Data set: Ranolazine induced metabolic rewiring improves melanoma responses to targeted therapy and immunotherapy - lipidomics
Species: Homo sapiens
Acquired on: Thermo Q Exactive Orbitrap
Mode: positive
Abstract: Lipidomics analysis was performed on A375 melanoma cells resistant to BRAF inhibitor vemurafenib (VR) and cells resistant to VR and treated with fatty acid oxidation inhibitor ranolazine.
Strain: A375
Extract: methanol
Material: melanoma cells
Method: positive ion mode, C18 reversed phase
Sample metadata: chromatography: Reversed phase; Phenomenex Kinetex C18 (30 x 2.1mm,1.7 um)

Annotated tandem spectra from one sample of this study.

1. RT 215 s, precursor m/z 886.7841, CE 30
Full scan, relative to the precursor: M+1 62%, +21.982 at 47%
50-100%: 81.0706 [C6H9+]; 83.0862 [C6H11+]; 95.0862 [C7H11+]; 97.1018 [C7H13+]; 587.5037 [C36H68NaO4+]; 589.5192 [C36H70NaO4+]; 601.5195 [C37H70NaO4+]
15-50%: 67.0551 [C5H7+]; 69.0708 [C5H9+]; 71.0863 [C5H11+]; 85.1019 [C6H13+]; 92.1047; 93.0705 [C7H9+]; 107.0860 [C8H11+]; 109.1015 [C8H13+]; 121.1016 [C9H13+]; 123.1171 [C9H15+]; 135.1177 [C10H15+]
What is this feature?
Composition C54H105NNaO6+; not identified further. This ion alone may not settle the call.

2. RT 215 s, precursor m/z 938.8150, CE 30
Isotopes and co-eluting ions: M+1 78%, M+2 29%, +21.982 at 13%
50-100%: 67.0551 [C5H7+]; 69.0709 [C5H9+]; 81.0707 [C6H9+]; 83.0862 [C6H11+]; 95.0862 [C7H11+]; 121.1014 [C9H13+]
15-50%: 71.0864 [C5H11+]; 79.0551 [C6H7+]; 91.0550 [C7H7+]; 93.0705 [C7H9+]; 97.1018 [C7H13+]; 107.0858 [C8H11+]; 109.1017 [C8H13+]; 123.1173 [C9H15+]; 131.0855 [C10H11+]; 135.1172 [C10H15+]; 589.5193; 591.5333
Identity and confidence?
Ion C60H108NO6+, likely [M+NH4]+ of C60H104O6; structure open. Likely class: Glycerolipids.

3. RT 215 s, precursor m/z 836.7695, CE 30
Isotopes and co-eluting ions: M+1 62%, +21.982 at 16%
50-100%: 71.0865 [C5H11+]; 81.0707 [C6H9+]; 95.0862 [C7H11+]; 537.4916 [C34H65O4+]; 563.5037
15-50%: 67.0551 [C5H7+]; 69.0707 [C5H9+]; 83.0862 [C6H11+]; 85.1019 [C6H13+]; 92.1023; 97.1018 [C7H13+]; 109.1018 [C8H13+]; 111.1174 [C8H15+]; 123.1173 [C9H15+]; 549.4872; 551.5030; 565.5206 [C36H69O4+]; 577.5185
Which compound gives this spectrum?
[M+NH4]+ of TG 49:1, C52H98O6 (rule-based lipid annotation).

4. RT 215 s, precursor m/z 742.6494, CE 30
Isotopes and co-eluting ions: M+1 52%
50-100%: 369.3521
15-50%: 95.0861 [C7H11+]; 109.1017 [C8H13+]; 135.1174 [C10H15+]; 147.1170 [C11H15+]; 161.1326 [C12H17+]; 175.1487 [C13H19+]
4-15%: 57.0708 [C4H9+]; 81.0708 [C6H9+]; 83.0861 [C6H11+]; 111.1172 [C8H15+]; 121.1016 [C9H13+]; 123.1172 [C9H15+]; 133.1012 [C10H13+]; 189.1643 [C14H21+]; 215.1797 [C16H23+]; 243.2107; 273.2580
What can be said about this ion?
[M+NH4]+ of CE 24:6, C51H80O2 (rule-based lipid annotation).

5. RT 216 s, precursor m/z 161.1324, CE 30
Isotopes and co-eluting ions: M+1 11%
50-100%: 161.1327 [C12H17+ (precursor)]
15-50%: 105.0704 [C8H9+ loss of C4H8]; 119.0859 [C9H11+ loss of C3H6]; 133.1014 [C10H13+ loss of C2H4]
4-15%: 67.0552 [C5H7+ loss of C7H10]; 81.0706 [C6H9+ loss of C6H8]; 91.0549 [C7H7+ loss of C5H10]; 92.1021; 93.0704 [C7H9+ loss of C5H8]
0-4%: 55.0552 [C4H7+]; 69.0707 [C5H9+ loss of C7H8]; 79.0550 [C6H7+ loss of C6H10]; 95.0861 [C7H11+ loss of C5H6]; 101.0967; 107.0862 [C8H11+ loss of C4H6]; 117.0704 [C9H9+ loss of C3H8]; 129.9208
Identity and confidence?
Composition C12H17+; not identified further. May be an in-source fragment.

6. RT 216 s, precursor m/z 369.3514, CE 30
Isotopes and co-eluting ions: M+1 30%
50-100%: 147.1169 [C11H15+]; 161.1326 [C12H17+]; 369.3516 [C27H45+ (precursor)]
15-50%: 81.0706 [C6H9+]; 83.0863 [C6H11+]; 95.0862 [C7H11+]; 97.1017 [C7H13+]; 107.0860 [C8H11+]; 109.1017 [C8H13+]; 121.1015 [C9H13+]; 123.1172 [C9H15+]; 133.1014 [C10H13+]; 135.1170 [C10H15+]; 149.1327 [C11H17+]; 175.1483 [C13H19+]; 215.1797
4-15%: 69.0707 [C5H9+]; 243.2108
Annotation?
Composition C27H45+; not identified further. Likely class: Steroids and steroid derivatives. May be an in-source fragment.

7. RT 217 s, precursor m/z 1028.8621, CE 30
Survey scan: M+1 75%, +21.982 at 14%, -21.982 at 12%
50-100%: 81.0706 [C6H9+]; 91.0550 [C7H7+]; 93.0705 [C7H9+]; 95.0862 [C7H11+]; 119.0862 [C9H11+]
15-50%: 79.0549 [C6H7+]; 83.0864 [C6H11+]; 105.0704 [C8H9+]; 107.0860 [C8H11+]; 109.1020 [C8H13+]; 121.1014 [C9H13+]; 123.1179 [C9H15+]; 131.0860 [C10H11+]; 133.1012 [C10H13+]; 135.1171 [C10H15+]; 145.1011 [C11H13+]; 147.1171 [C11H15+]; 157.1019 [C12H13+]
What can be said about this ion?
Composition C65H115NNaO6+; not identified further. This ion alone may not settle the call.

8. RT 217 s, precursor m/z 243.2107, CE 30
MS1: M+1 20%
50-100%: 243.2108 [C18H27+ (precursor)]
15-50%: 147.1170 [C11H15+ loss of C7H12]; 161.1327 [C12H17+ loss of C6H10]
4-15%: 81.0706 [C6H9+]; 95.0862 [C7H11+]; 97.0652; 107.0861 [C8H11+]; 109.1016 [C8H13+]; 121.1014 [C9H13+]; 133.1013 [C10H13+]; 135.1167 [C10H15+]; 149.1331 [C11H17+ loss of C7H10]; 187.1480; 201.1635
0-4%: 67.0550 [C5H7+]; 93.0706 [C7H9+]; 105.0704 [C8H9+]; 159.1171 [C12H15+ loss of C6H12]
What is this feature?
Composition C18H27+; not identified further.

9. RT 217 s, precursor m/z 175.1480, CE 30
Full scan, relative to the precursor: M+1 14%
50-100%: 175.1483 [C13H19+ (precursor)]
15-50%: 105.0706 [C8H9+ loss of C5H10]; 119.0859 [C9H11+ loss of C4H8]; 133.1013 [C10H13+ loss of C3H6]
4-15%: 81.0706 [C6H9+ loss of C7H10]; 91.0548 [C7H7+ loss of C6H12]; 92.1021; 93.0704 [C7H9+ loss of C6H10]; 95.0860 [C7H11+ loss of C6H8]; 107.0862 [C8H11+ loss of C5H8]; 147.1169 [C11H15+ loss of C2H4]
0-4%: 55.0552 [C4H7+]; 67.0550 [C5H7+]; 74.0677; 145.1520
What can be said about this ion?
Composition C13H19+; not identified further.

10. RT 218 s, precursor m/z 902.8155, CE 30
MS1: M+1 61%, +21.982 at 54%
50-100%: 603.5351
15-50%: 67.0551 [C5H7+]; 69.0708 [C5H9+]; 81.0706 [C6H9+]; 83.0863 [C6H11+]; 95.0862 [C7H11+]; 97.1019 [C7H13+]; 109.1017 [C8H13+]; 121.1017 [C9H13+]; 265.2525
4-15%: 71.0864 [C5H11+]; 93.0706 [C7H9+]; 111.1176 [C8H15+]; 123.1173 [C9H15+]; 135.1169 [C10H15+]; 149.1327 [C11H17+]; 601.5197; 605.5500
Annotation?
triacylglycerol; TG 54:3; C57H104O6; [M+NH4]+. Only the total of carbons and double bonds is known.

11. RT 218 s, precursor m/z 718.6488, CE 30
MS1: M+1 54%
50-100%: 369.3520
15-50%: 95.0862 [C7H11+]; 109.1017 [C8H13+]; 135.1171 [C10H15+]; 147.1169 [C11H15+]; 161.1327 [C12H17+]; 175.1484 [C13H19+]
4-15%: 71.0865 [C5H11+]; 81.0706 [C6H9+]; 83.0863 [C6H11+]; 121.1014 [C9H13+]; 123.1170 [C9H15+]; 149.1326 [C11H17+]; 189.1638; 203.1797 [C15H23+]; 215.1797; 233.2260; 243.2111 [C18H27+]
What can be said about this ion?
Fragments are those of a cholesteryl ester. Mass fits CE 22:4, C49H80O2, as [M+NH4]+.

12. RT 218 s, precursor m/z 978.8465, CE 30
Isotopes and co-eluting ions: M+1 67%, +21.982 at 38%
50-100%: 81.0706 [C6H9+]; 83.0864 [C6H11+]; 93.0705 [C7H9+]; 95.0861 [C7H11+]; 109.1015 [C8H13+]; 121.1013 [C9H13+]; 135.1167 [C10H15+]
15-50%: 69.0709 [C5H9+]; 71.0863 [C5H11+]; 79.0550 [C6H7+]; 91.0549 [C7H7+]; 97.1018 [C7H13+]; 105.0706 [C8H9+]; 107.0861 [C8H11+]; 131.0857 [C10H11+]; 133.1014 [C10H13+]; 603.5328; 679.5615
Best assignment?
Tentative composition C63H112NO6+.

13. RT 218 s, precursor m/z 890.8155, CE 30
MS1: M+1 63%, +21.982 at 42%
50-100%: 95.0861 [C7H11+]; 591.5351
15-50%: 67.0552 [C5H7+]; 69.0707 [C5H9+]; 71.0863 [C5H11+]; 81.0707 [C6H9+]; 83.0862 [C6H11+]; 97.1018 [C7H13+]; 109.1015 [C8H13+]; 121.1014 [C9H13+]; 123.1171 [C9H15+]; 135.1170 [C10H15+]; 265.2522; 577.5190; 589.5194; 603.5342; 605.5505; 617.5499
Which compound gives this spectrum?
triacylglycerol; TG 53:2; C56H104O6; [M+NH4]+. Only the total of carbons and double bonds is known.

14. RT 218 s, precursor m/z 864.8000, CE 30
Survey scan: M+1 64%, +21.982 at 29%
50-100%: 71.0865 [C5H11+]; 81.0706 [C6H9+]; 83.0863 [C6H11+]; 95.0861 [C7H11+]; 97.1018 [C7H13+]; 109.1017 [C8H13+]; 565.5199 [C36H69O4+]; 577.5191; 591.5342
15-50%: 67.0552 [C5H7+]; 69.0707 [C5H9+]; 85.1019 [C6H13+]; 92.1029; 111.1173 [C8H15+]; 123.1173 [C9H15+]; 551.5021; 563.5037; 579.5344
Which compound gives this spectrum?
[M+NH4]+ of TG 51:1, C54H102O6 (rule-based lipid annotation).

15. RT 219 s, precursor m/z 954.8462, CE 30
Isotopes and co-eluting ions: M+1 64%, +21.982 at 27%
50-100%: 81.0707 [C6H9+]; 83.0862 [C6H11+]; 95.0862 [C7H11+]; 109.1018 [C8H13+]; 121.1015 [C9H13+]; 605.5493
15-50%: 67.0552 [C5H7+]; 69.0707 [C5H9+]; 71.0864 [C5H11+]; 85.1019 [C6H13+]; 91.0549 [C7H7+]; 93.0705 [C7H9+]; 97.1018 [C7H13+]; 107.0860 [C8H11+]; 123.1172 [C9H15+]; 135.1172 [C10H15+]; 653.5520 [C43H73O4+]; 655.5673 [C43H75O4+]
What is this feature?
Ion C61H112NO6+, likely [M+NH4]+ of C61H108O6; structure open. Likely class: Glycerolipids.

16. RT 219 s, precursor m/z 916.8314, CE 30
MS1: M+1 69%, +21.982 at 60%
50-100%: 81.0707 [C6H9+]; 83.0863 [C6H11+]; 95.0862 [C7H11+]; 109.1017 [C8H13+]; 603.5371 [C39H71O4+]; 617.5511 [C40H73O4+]
15-50%: 67.0553 [C5H7+]; 69.0707 [C5H9+]; 71.0863 [C5H11+]; 92.1036; 93.0706 [C7H9+]; 97.1021 [C7H13+]; 121.1013 [C9H13+]; 135.1169 [C10H15+]; 149.1324 [C11H17+]; 265.2535 [C18H33O+]; 591.5316; 619.5587 [C39H73NO4+•]
Identity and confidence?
Composition C58H110NO6+; not identified further. Likely class: Glycerolipids.

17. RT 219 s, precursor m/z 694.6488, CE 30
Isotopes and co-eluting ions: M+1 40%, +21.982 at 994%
50-100%: 92.1028; 369.3528 [C27H45+]
15-50%: 81.0707 [C6H9+]; 88.1127; 95.0862 [C7H11+]; 109.1015 [C8H13+]; 121.1017 [C9H13+]; 135.1171 [C10H15+]; 147.1171 [C11H15+]; 161.1328 [C12H17+]; 259.2411
4-15%: 71.0864 [C5H11+]; 83.0861 [C6H11+]; 97.1017 [C7H13+]; 123.1164; 175.1494 [C13H19+]; 215.1799 [C16H23+]; 370.3547
Which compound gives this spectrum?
Composition C47H84NO2+; not identified further. Likely class: Steroids and steroid derivatives.

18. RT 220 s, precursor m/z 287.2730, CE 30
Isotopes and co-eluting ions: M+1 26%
50-100%: 287.2736 [C21H35+ (precursor)]
15-50%: 81.0705 [C6H9+]; 93.0709 [C7H9+]; 95.0861 [C7H11+]; 109.1014 [C8H13+]; 133.1015 [C10H13+]; 135.1171 [C10H15+]; 147.1167; 161.1328 [C12H17+]; 175.1484 [C13H19+]
4-15%: 67.0551 [C5H7+]; 71.0867 [C5H11+]; 82.0738; 103.9976; 105.0706 [C8H9+]; 121.1012 [C9H13+]; 123.1170 [C9H15+]; 191.1792
Identity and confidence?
Composition C21H35+; not identified further.

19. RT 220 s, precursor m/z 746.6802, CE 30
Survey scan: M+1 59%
50-100%: 369.3519
15-50%: 81.0707 [C6H9+]; 95.0862 [C7H11+]; 109.1017 [C8H13+]; 135.1170 [C10H15+]; 147.1169 [C11H15+]; 149.1326 [C11H17+]; 161.1326 [C12H17+]; 175.1482 [C13H19+]
4-15%: 71.0864 [C5H11+]; 83.0862 [C6H11+]; 121.1015 [C9H13+]; 123.1170 [C9H15+]; 133.1013 [C10H13+]; 189.1643 [C14H21+]; 215.1798 [C16H23+]; 243.2108; 259.2416
Annotation?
Fragments are those of a cholesteryl ester. Mass fits CE 24:4, C51H84O2, as [M+NH4]+.

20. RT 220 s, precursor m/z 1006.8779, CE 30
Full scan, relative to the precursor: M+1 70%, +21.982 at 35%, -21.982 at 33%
50-100%: 81.0706 [C6H9+]; 92.1049; 93.0705 [C7H9+]; 95.0862 [C7H11+]; 97.1019 [C7H13+]; 109.1016 [C8H13+]; 135.1169 [C10H15+]
15-50%: 79.0549 [C6H7+]; 83.0862 [C6H11+]; 85.1017 [C6H13+]; 91.0549 [C7H7+]; 107.0859 [C8H11+]; 121.1015 [C9H13+]; 133.1014 [C10H13+]; 364.3934; 411.2058; 659.5900 [C42H77NO4+•]; 722.4835
Annotation?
Composition C65H116NO6+; not identified further. Likely class: Glycerolipids.

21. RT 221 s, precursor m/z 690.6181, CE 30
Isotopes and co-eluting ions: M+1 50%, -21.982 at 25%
50-100%: 369.3518
15-50%: 95.0863 [C7H11+]; 109.1015 [C8H13+]; 135.1170 [C10H15+]; 147.1170 [C11H15+]; 161.1325 [C12H17+]
4-15%: 71.0863 [C5H11+]; 81.0705 [C6H9+]; 83.0863 [C6H11+]; 97.1018 [C7H13+]; 121.1013 [C9H13+]; 123.1171 [C9H15+]; 149.1328 [C11H17+]; 175.1481; 189.1640 [C14H21+]; 203.1795; 243.2106; 259.2422
What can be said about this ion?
[M+NH4]+ of CE 20:4, C47H76O2 (rule-based lipid annotation).

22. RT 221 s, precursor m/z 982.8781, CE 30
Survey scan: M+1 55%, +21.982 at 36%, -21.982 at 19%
50-100%: 81.0707 [C6H9+]; 83.0863 [C6H11+]; 95.0863 [C7H11+]
15-50%: 69.0708 [C5H9+]; 71.0865 [C5H11+]; 79.0549 [C6H7+]; 85.1019 [C6H13+]; 92.1000; 92.1059; 93.0705 [C7H9+]; 97.1017 [C7H13+]; 107.0860 [C8H11+]; 109.1016 [C8H13+]; 121.1015 [C9H13+]; 135.1171 [C10H15+]; 605.5452; 661.6116 [C41H82NaO4+]; 683.5961 [C43H80NaO4+]
What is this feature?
Composition C61H117NNaO6+; not identified further. This ion alone may not settle the call.

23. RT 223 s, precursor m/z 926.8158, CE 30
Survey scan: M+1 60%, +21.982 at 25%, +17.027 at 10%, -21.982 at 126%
50-100%: 67.0552 [C5H7+]; 69.0707 [C5H9+]; 81.0707 [C6H9+]; 83.0863 [C6H11+]; 92.1015; 95.0862 [C7H11+]; 97.1020 [C7H13+]; 109.1018 [C8H13+]; 121.1014 [C9H13+]; 577.5237 [C37H69O4+]
15-50%: 71.0863 [C5H11+]; 85.1018 [C6H13+]; 91.0549 [C7H7+]; 105.0703 [C8H9+]; 123.1169 [C9H15+]; 203.1793; 605.5477; 627.5316
Best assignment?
Composition C57H109NNaO6+; not identified further. This ion alone may not settle the call.

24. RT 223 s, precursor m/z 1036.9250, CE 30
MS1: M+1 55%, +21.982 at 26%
50-100%: 81.0708 [C6H9+]; 91.0548 [C7H7+]; 95.0863 [C7H11+]; 109.1015 [C8H13+]; 121.1015 [C9H13+]
15-50%: 92.1052; 124.9756; 135.1627; 162.8646; 305.2676; 438.8546
Annotation?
Composition C65H123NNaO6+; not identified further. This ion alone may not settle the call.

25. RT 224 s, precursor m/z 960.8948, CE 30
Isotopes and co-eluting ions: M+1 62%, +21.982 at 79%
50-100%: 81.0706 [C6H9+]; 83.0863 [C6H11+]; 95.0863 [C7H11+]; 109.1016 [C8H13+]; 661.6180 [C43H81O4+]
15-50%: 67.0551 [C5H7+]; 69.0707 [C5H9+]; 71.0862 [C5H11+]; 85.1017 [C6H13+]; 92.1001; 92.1061; 97.1017 [C7H13+]; 102.1280; 123.1174 [C9H15+]; 135.1170 [C10H15+]; 265.2540 [C18H33O+]; 577.5191; 727.4837
What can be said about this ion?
Composition C61H118NO6+; not identified further. Likely class: Glycerolipids.

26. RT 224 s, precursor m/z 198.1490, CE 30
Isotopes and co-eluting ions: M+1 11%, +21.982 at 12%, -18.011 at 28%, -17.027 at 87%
50-100%: 123.0808 [C8H11O+ loss of C3H9NO]
15-50%: 181.1229 [C11H17O2+ loss of NH3]; 198.1492 [C11H20NO2+ (precursor)]
4-15%: 98.0970 [C6H12N+]; 101.0602 [C5H9O2+ loss of C6H11N]; 121.1009 [C9H13+ loss of C2H7NO2]; 122.0971 [C8H12N+ loss of C3H8O2]; 141.0911 [C8H13O2+ loss of C3H7N]
0-4%: 58.0660; 100.1131; 180.1383
What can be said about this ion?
Composition C11H20NO2+; not identified further.

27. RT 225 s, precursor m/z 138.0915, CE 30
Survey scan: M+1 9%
50-100%: 138.0915 [C8H12NO+ (precursor)]
0-4%: 92.1058; 96.0813 [C6H10N+ loss of C2H2O]; 110.0967 [C7H12N+ loss of CO]; 120.0811 [C8H10N+ loss of H2O]
What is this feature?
Composition C8H12NO+; not identified further.

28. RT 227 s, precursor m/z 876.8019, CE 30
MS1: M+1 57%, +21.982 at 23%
50-100%: 577.5198 [C37H69O4+]
15-50%: 67.0552 [C5H7+]; 69.0707 [C5H9+]; 71.0863 [C5H11+]; 81.0707 [C6H9+]; 83.0862 [C6H11+]; 85.1018 [C6H13+]; 95.0863 [C7H11+]; 97.1019 [C7H13+]; 109.1018 [C8H13+]; 123.1169 [C9H15+]; 265.2526; 575.4973; 603.5325
4-15%: 121.1010 [C9H13+]; 175.0404 [C10H7O3+]; 287.2166; 290.3112
Best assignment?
Tentative composition C55H106NO6+.

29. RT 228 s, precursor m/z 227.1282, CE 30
50-100%: 123.0808 [C8H11O+]; 169.0861 [C9H13O3+ loss of C3H6O]
15-50%: 69.0710 [C5H9+]; 81.0708 [C6H9+]; 92.1020; 95.0861 [C7H11+]; 102.1283; 107.0860 [C8H11+]; 109.0655 [C7H9O+]; 109.1018 [C8H13+]; 121.1018 [C9H13+]; 139.1124 [C9H15O+ loss of C3H4O3]; 149.0231; 149.0960; 163.1127 [C11H15O+ loss of CH2O2 + H2O]; 191.1074 [C12H15O2+ loss of 2 H2O]
4-15%: 53.0371
Which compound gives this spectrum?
Ion C12H19O4+, likely [M+H]+ of C12H18O4; structure open.
